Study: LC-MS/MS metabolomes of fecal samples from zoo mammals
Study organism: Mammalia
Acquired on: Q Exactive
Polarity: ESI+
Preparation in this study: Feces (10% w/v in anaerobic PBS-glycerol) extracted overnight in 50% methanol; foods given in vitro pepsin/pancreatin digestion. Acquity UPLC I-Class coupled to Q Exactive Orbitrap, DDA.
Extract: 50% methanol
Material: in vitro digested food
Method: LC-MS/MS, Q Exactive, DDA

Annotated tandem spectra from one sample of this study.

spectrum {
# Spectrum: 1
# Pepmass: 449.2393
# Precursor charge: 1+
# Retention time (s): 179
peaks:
- 70.065;999 = C4H8N+
- 72.081;21
- 84.044;15
- 86.096;314 = C5H12N+
- 98.060;29
- 101.071;13
- 104.053;16
- 120.081;26
- 126.055;19
- 136.076;398 = C8H10NO+
- 147.044;14
- 169.133;29
- 173.129;35
- 174.133;22
- 183.149;381 = C10H19N2O+
- 184.153;13
- 189.123;116 = C8H17N2O3+
- 197.129;16
- 203.102;21
- 211.144;357 = C11H19N2O2+
- 212.147;15
- 226.119;30
- 233.128;312 = C13H17N2O2+
- 234.132;14
- 261.123;232 = C14H17N2O3+
- 286.176;426 = C13H24N3O4+
- 287.179;21
- 449.241;13 = C22H33N4O6+ precursor
}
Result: Likely formula C22H32N4O6 ([M+H]+, ion C22H33N4O6+). Class: Polypeptides. Estimated probability 0.95.
Structure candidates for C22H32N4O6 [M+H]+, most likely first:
CCC(C)C(NC(=O)CNC(=O)C1CCCN1C(=O)C(N)Cc1ccc(O)cc1)C(=O)O 15%
CC(C)CC(NC(=O)CNC(=O)C1CCCN1C(=O)C(N)Cc1ccc(O)cc1)C(=O)O (in silico) 4%
none of these 81%

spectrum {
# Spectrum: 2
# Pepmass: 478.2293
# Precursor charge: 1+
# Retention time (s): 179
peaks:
- 70.065;999 = C4H8N+
- 72.081;27
- 84.044;19
- 86.060;24
- 86.096;77 = C5H12N+
- 101.071;23
- 120.081;20
- 126.055;54 = C6H8NO2+
- 129.066;15
- 143.082;23
- 153.066;24
- 157.097;28
- 166.086;24
- 170.092;211 = C7H12N3O2+
- 171.076;120 = C7H11N2O3+
- 180.077;22
- 185.092;30
- 185.165;15
- 188.103;68 = C7H14N3O3+
- 198.087;217 = C8H12N3O3+
- 199.071;31
- 216.098;25
- 217.134;31
- 250.119;32
- 260.125;19
- 263.139;863 = C14H19N2O3+
- 264.142;42
- 278.114;15
}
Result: Likely formula C22H31N5O7 ([M+H]+, ion C22H32N5O7+). Class: Polypeptides. Estimated probability 1.00.
Structure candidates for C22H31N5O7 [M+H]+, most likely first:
NC(=O)CCC(N)C(=O)NC(CO)C(=O)N1CCCC1C(=O)NC(Cc1ccccc1)C(=O)O (in silico) 21%
none of these 79%

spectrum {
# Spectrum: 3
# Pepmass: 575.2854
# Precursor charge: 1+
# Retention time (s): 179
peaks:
- 70.065;999 = C4H8N+
- 86.096;685 = C5H12N+
- 141.102;628 = C7H13N2O+
- 145.061;43 = C5H9N2O3+
- 150.058;82 = C5H12NO2S+
- 155.118;44 = C8H15N2O+
- 169.097;715 = C8H13N2O2+
- 173.128;115 = C8H17N2O2+
- 198.087;55 = C8H12N3O3+
- 201.123;74 = C9H17N2O3+
- 216.098;107 = C8H14N3O4+
- 226.082;45 = C9H12N3O4+
- 226.118;691 = C10H16N3O3+
- 240.134;158 = C11H18N3O3+
- 258.145;41 = C11H20N3O4+
- 263.142;131
- 268.129;153 = C12H18N3O4+
- 283.176;94 = C13H23N4O3+
- 285.155;219 = C12H21N4O4+
- 295.140;891 = C13H19N4O4+
- 296.144;45
- 301.187;74 = C13H25N4O4+
- 311.171;113 = C14H23N4O4+
- 313.150;714 = C13H21N4O5+
- 380.229;102
- 398.240;142 = C18H32N5O5+
- 408.224;105 = C19H30N5O5+
- 426.234;41 = C19H32N5O6+
}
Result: Likely formula C24H42N6O8S ([M+H]+, ion C24H43N6O8S+). Class: Polypeptides. Estimated probability 1.00.
